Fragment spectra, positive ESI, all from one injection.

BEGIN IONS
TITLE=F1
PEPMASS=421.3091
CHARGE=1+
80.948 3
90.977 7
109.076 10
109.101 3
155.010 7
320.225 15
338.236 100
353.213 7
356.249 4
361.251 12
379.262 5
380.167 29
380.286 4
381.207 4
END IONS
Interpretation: Unassigned. RT 177 s. CE 25.

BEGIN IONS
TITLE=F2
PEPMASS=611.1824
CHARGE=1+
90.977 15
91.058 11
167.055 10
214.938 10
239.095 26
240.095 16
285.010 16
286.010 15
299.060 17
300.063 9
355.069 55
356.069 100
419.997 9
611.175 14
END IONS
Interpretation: No annotation. RT 179 s. CE 25.

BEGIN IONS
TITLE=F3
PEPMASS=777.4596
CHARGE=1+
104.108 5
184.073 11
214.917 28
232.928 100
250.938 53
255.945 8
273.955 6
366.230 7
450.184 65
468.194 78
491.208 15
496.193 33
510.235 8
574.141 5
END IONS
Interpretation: Not annotated. RT 179 s. CE 25.

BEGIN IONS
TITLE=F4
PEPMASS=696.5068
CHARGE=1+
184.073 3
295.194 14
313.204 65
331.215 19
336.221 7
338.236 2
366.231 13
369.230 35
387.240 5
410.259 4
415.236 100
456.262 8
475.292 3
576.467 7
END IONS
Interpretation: Not annotated. RT 179 s. CE 25.

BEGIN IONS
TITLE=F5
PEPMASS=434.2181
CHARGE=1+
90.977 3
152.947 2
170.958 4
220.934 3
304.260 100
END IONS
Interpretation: Unknown. RT 179 s. CE 25.

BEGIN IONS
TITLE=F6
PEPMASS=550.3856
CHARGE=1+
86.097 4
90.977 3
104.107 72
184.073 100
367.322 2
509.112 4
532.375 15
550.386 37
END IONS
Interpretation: Lipid: LPC 20:1 (C28H56NO7P, [M+H]+). RT 180 s. CE 25.
Peaks: 104.107 C5H14NO+; 184.073 C5H15NO4P+; 532.375 C28H55NO6P+ (H2O lost); 550.386 C28H57NO7P+ precursor

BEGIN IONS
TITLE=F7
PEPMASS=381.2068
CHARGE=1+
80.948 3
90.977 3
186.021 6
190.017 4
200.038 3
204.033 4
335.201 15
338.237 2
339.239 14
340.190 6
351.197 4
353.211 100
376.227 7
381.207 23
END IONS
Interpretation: No annotation. RT 180 s. CE 25.

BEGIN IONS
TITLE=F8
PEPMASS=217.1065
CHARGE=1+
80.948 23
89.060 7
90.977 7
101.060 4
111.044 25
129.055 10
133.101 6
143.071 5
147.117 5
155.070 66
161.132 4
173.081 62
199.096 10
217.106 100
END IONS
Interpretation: Ion formula C10H17O5+; adduct and structure open. (p = 0.95). RT 180 s. CE 25.
Peaks: 89.060 C4H9O2+; 101.060 C5H9O2+; 111.044 C6H7O2+; 129.055 C6H9O3+ (C4H8O2 lost); 143.071 C7H11O3+ (C3H6O2 lost); 155.070 C8H11O3+ (C2H6O2 lost); 173.081 C8H13O4+ (C2H4O lost); 199.096 C10H15O4+ (H2O lost); 217.106 C10H17O5+ precursor

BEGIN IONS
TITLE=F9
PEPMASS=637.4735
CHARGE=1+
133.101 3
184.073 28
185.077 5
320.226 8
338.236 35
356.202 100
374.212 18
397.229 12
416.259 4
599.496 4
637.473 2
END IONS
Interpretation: No annotation. RT 181 s. CE 25.

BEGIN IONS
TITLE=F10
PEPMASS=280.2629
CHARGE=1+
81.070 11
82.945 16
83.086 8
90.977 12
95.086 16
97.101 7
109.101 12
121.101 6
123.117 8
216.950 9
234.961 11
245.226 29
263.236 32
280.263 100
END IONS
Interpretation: Ion formula C18H34NO+; adduct and structure open. May be an in-source fragment. (p = 0.99). RT 181 s. CE 25.
Peaks: 81.070 C6H9+; 83.086 C6H11+; 95.086 C7H11+; 97.101 C7H13+; 109.101 C8H13+; 121.101 C9H13+; 123.117 C9H15+; 245.226 C18H29+ (H2O + NH3 lost); 263.236 C18H31O+ (NH3 lost); 280.263 C18H34NO+ precursor

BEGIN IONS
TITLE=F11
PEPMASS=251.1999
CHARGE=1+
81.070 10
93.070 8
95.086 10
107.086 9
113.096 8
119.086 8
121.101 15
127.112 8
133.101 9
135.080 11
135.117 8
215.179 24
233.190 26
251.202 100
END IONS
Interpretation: Ion formula C16H27O2+; adduct and structure open. (p = 1.00). RT 181 s. CE 25.
Peaks: 81.070 C6H9+; 93.070 C7H9+; 95.086 C7H11+; 107.086 C8H11+; 113.096 C7H13O+; 119.086 C9H11+; 121.101 C9H13+; 127.112 C8H15O+; 133.101 C10H13+; 135.080 C9H11O+; 135.117 C10H15+; 215.179 C16H23+ (2 H2O lost); 233.190 C16H25O+ (H2O lost); 251.202 C16H27O2+ precursor

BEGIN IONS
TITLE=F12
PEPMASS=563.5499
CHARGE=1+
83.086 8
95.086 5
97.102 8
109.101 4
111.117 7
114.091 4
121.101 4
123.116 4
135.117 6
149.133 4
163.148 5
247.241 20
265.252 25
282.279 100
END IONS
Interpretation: Ion formula C36H71N2O2+; adduct and structure open. (p = 1.00). RT 181 s. CE 25.
Peaks: 83.086 C6H11+; 95.086 C7H11+; 97.102 C7H13+; 109.101 C8H13+; 111.117 C8H15+; 114.091 C6H12NO+; 121.101 C9H13+; 135.117 C10H15+; 163.148 C12H19+; 247.241 C18H31+; 282.279 C18H36NO+

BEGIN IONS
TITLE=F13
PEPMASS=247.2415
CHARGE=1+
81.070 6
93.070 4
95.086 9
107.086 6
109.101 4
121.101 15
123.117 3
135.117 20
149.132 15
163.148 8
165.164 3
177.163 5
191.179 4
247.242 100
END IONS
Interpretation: Ion formula C18H31+; adduct and structure open. May be an in-source fragment. (p = 1.00). RT 182 s. CE 25.
Peaks: 81.070 C6H9+; 93.070 C7H9+; 95.086 C7H11+; 107.086 C8H11+; 109.101 C8H13+; 121.101 C9H13+; 123.117 C9H15+; 135.117 C10H15+; 149.132 C11H17+ (C7H14 lost); 163.148 C12H19+ (C6H12 lost); 165.164 C12H21+ (C6H10 lost); 177.163 C13H21+ (C5H10 lost); 191.179 C14H23+ (C4H8 lost); 247.242 C18H31+ precursor

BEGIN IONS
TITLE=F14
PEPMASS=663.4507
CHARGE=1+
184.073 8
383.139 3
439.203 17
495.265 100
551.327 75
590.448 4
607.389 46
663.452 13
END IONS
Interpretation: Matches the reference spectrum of Tris(2,4-di-tert-butylphenyl)phosphate. Formula C42H63O4P, ion [M+H]+, structure c1(C(C)(C)C)ccc(OP(=O)(Oc2ccc(C(C)(C)C)cc2C(C)(C)C)Oc2ccc(C(C)(C)C)cc2C(C)(C)C)c(C(C)(C)C)c1. Isomers are not excluded. RT 182 s. CE 25.
Peaks: 439.203 C26H32O4P+; 495.265 C30H40O4P+; 663.452 C42H64O4P+ precursor

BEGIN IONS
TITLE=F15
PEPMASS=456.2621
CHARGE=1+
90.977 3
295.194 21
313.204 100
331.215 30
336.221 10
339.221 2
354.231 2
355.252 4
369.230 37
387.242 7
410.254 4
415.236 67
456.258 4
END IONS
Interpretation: Unknown. RT 182 s. CE 25.

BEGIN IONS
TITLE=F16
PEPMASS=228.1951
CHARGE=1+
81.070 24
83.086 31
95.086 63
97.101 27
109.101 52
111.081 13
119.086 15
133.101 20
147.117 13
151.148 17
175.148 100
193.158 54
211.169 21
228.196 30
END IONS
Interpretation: Ion formula C13H26NO2+; adduct and structure open. (p = 1.00). RT 182 s. CE 25.
Peaks: 81.070 C6H9+; 83.086 C6H11+; 95.086 C7H11+; 97.101 C7H13+; 109.101 C8H13+; 111.081 C7H11O+; 119.086 C9H11+; 133.101 C10H13+ (C3H13NO2 lost); 147.117 C11H15+ (C2H11NO2 lost); 151.148 C11H19+ (C2H7NO2 lost); 175.148 C13H19+ (2 H2O + NH3 lost); 193.158 C13H21O+ (H2O + NH3 lost); 211.169 C13H23O2+ (NH3 lost); 228.196 C13H26NO2+ precursor

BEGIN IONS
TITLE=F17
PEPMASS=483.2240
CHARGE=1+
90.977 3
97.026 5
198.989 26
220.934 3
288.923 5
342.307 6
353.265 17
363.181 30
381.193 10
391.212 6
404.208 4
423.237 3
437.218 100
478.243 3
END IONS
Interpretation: Unknown. RT 182 s. CE 25.

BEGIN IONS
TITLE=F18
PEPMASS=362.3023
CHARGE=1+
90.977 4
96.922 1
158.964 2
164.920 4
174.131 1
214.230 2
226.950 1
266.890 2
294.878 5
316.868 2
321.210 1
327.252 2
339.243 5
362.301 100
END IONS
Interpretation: Unknown. RT 184 s. CE 25.

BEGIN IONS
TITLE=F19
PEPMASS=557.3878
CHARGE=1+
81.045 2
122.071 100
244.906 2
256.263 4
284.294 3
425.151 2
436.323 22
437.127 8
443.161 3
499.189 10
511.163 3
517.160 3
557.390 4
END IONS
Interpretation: No annotation. RT 184 s. CE 25.

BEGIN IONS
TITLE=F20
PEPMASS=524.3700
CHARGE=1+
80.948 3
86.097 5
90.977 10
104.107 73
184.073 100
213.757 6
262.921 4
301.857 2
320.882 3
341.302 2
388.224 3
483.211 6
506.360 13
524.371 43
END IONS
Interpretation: lysophosphatidylcholine; LPC 18:0; C26H54NO7P; [M+H]+. The spectrum gives chain length, not branching or attachment site. RT 187 s. CE 25.
Peaks: 86.097 C5H12N+; 104.107 C5H14NO+; 184.073 C5H15NO4P+; 506.360 C26H53NO6P+ (H2O lost); 524.371 C26H55NO7P+ precursor

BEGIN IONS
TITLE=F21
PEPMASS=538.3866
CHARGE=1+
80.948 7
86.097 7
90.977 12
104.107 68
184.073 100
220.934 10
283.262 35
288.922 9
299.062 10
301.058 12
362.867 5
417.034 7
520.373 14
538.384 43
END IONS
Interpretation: Fragments are those of a lysophosphatidylcholine. Mass fits LPC 19:0, C27H56NO7P, as [M+H]+. Branching and the place of the chain on the backbone are not determined. RT 187 s. CE 25.
Peaks: 86.097 C5H12N+; 104.107 C5H14NO+; 184.073 C5H15NO4P+; 538.384 C27H57NO7P+ precursor

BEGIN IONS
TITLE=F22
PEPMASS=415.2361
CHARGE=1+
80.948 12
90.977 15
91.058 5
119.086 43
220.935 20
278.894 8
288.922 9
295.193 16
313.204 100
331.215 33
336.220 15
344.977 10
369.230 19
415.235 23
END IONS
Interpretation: Unassigned. RT 187 s. CE 25.

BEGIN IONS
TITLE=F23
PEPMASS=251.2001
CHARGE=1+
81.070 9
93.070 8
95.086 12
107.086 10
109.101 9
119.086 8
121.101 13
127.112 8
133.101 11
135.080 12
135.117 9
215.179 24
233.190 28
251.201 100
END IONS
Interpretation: Ion formula C16H27O2+; adduct and structure open. (p = 1.00). RT 188 s. CE 25.
Peaks: 81.070 C6H9+; 93.070 C7H9+; 95.086 C7H11+; 107.086 C8H11+; 109.101 C8H13+; 119.086 C9H11+; 121.101 C9H13+; 127.112 C8H15O+; 133.101 C10H13+; 135.080 C9H11O+; 135.117 C10H15+; 215.179 C16H23+ (2 H2O lost); 233.190 C16H25O+ (H2O lost); 251.201 C16H27O2+ precursor

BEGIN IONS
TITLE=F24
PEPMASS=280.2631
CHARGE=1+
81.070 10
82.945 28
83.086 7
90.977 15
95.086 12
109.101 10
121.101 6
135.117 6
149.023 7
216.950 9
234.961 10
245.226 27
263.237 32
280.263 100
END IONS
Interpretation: Ion formula C18H34NO+; adduct and structure open. May be an in-source fragment. (p = 0.97). RT 188 s. CE 25.
Peaks: 81.070 C6H9+; 83.086 C6H11+; 95.086 C7H11+; 109.101 C8H13+; 121.101 C9H13+; 135.117 C10H15+; 245.226 C18H29+ (H2O + NH3 lost); 263.237 C18H31O+ (NH3 lost); 280.263 C18H34NO+ precursor

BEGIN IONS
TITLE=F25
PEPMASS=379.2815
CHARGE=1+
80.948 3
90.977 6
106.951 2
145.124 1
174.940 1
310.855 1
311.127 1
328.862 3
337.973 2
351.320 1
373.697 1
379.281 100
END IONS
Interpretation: Not annotated. RT 188 s. CE 25.

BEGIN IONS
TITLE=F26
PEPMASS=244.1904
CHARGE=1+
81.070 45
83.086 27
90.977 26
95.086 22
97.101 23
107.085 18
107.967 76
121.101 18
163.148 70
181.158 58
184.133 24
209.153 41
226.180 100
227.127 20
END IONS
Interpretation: Likely formula C13H25NO3 ([M+H]+, ion C13H26NO3+). (p = 0.92). RT 188 s. CE 25.
Peaks: 81.070 C6H9+; 83.086 C6H11+; 95.086 C7H11+; 97.101 C7H13+; 107.085 C8H11+; 121.101 C9H13+; 163.148 C12H19+ (CH7NO3 lost); 181.158 C12H21O+ (CH5NO2 lost); 184.133 C10H18NO2+ (C3H8O lost); 209.153 C13H21O2+ (H2O + NH3 lost); 226.180 C13H24NO2+ (H2O lost)
Ranked candidates for C13H25NO3 [M+H]+: 13-amino-13-oxotridecanoic acid, NC(=O)CCCCCCCCCCCC(=O)O (in silico), p=0.12; none of these, p=0.88

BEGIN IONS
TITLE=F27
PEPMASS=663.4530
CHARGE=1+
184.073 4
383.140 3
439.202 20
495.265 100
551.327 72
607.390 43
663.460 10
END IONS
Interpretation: Neutral formula C42H63O4P ([M+H]+); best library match Tris(2,4-di-tert-butylphenyl)phosphate, SMILES CC(C)(C)c1ccc(OP(=O)(Oc2ccc(C(C)(C)C)cc2C(C)(C)C)Oc2ccc(C(C)(C)C)cc2C(C)(C)C)c(C(C)(C)C)c1. RT 189 s. CE 25.
Peaks: 383.140 C22H24O4P+; 495.265 C30H40O4P+; 551.327 C34H48O4P+; 607.390 C38H56O4P+ (C4H8 lost); 663.460 C42H64O4P+ precursor

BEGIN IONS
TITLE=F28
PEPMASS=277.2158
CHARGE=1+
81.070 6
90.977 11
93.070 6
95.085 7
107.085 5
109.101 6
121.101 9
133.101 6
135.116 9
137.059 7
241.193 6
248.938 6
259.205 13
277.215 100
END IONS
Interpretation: Ion formula C18H29O2+; adduct and structure open. (p = 1.00). RT 189 s. CE 25.
Peaks: 81.070 C6H9+; 93.070 C7H9+; 95.085 C7H11+; 107.085 C8H11+; 109.101 C8H13+; 121.101 C9H13+; 133.101 C10H13+; 135.116 C10H15+; 137.059 C8H9O2+; 259.205 C18H27O+ (H2O lost); 277.215 C18H29O2+ precursor

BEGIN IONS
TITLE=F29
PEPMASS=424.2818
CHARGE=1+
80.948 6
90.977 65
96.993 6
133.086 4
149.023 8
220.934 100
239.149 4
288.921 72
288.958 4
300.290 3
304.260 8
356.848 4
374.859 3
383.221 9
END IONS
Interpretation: Unassigned. RT 191 s. CE 25.

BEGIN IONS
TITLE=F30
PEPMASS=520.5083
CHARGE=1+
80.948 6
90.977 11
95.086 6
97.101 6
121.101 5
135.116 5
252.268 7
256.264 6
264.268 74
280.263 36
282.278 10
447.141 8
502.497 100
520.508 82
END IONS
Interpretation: Level 3: Cer 18:1;O2/16:0 | C34H67NO3 | [M+H-H2O]+. RT 192 s. CE 25.
Peaks: 95.086 C7H11+; 97.101 C7H13+; 121.101 C9H13+; 135.116 C10H15+; 252.268 C17H34N+; 256.264 C16H34NO+; 264.268 C18H34N+; 282.278 C18H36NO+; 502.497 C34H64NO+ (H2O lost); 520.508 C34H66NO2+ precursor

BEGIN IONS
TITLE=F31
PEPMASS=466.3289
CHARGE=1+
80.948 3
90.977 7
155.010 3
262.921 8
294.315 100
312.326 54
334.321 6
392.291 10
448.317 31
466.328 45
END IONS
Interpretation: Likely formula C23H48NO6P ([M+H]+, ion C23H49NO6P+). (p = 0.96). RT 192 s. CE 25.
Peaks: 294.315 C20H40N+; 312.326 C20H42NO+; 466.328 C23H49NO6P+ precursor

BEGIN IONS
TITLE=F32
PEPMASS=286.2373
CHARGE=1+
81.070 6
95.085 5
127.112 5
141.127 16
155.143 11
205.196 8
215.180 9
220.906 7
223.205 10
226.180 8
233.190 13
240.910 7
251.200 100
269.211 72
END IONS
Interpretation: Likely formula C16H28O3 ([M+NH4]+, ion C16H32NO3+). (p = 0.84). RT 193 s. CE 25.
Peaks: 81.070 C6H9+; 95.085 C7H11+; 127.112 C8H15O+; 141.127 C9H17O+; 155.143 C10H19O+; 205.196 C15H25+ (CH7NO3 lost); 215.180 C16H23+ (H9NO3 lost); 226.180 C13H24NO2+ (C3H8O lost); 233.190 C16H25O+ (2 H2O + NH3 lost); 251.200 C16H27O2+ (H2O + NH3 lost); 269.211 C16H29O3+ (NH3 lost)

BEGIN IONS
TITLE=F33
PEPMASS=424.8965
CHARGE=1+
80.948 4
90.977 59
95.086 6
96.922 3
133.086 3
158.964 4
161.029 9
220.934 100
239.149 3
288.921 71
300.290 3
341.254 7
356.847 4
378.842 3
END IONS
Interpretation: Unassigned. RT 194 s. CE 25.

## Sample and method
Sample origin: Homo sapiens
Acquired on: ABI Sciex 6600 TripleTOF
Genotype: wild type
Strain: PLC/PRF/5 (PLC) hepatocellular carcinoma cell line
Material: Cultured cells
Run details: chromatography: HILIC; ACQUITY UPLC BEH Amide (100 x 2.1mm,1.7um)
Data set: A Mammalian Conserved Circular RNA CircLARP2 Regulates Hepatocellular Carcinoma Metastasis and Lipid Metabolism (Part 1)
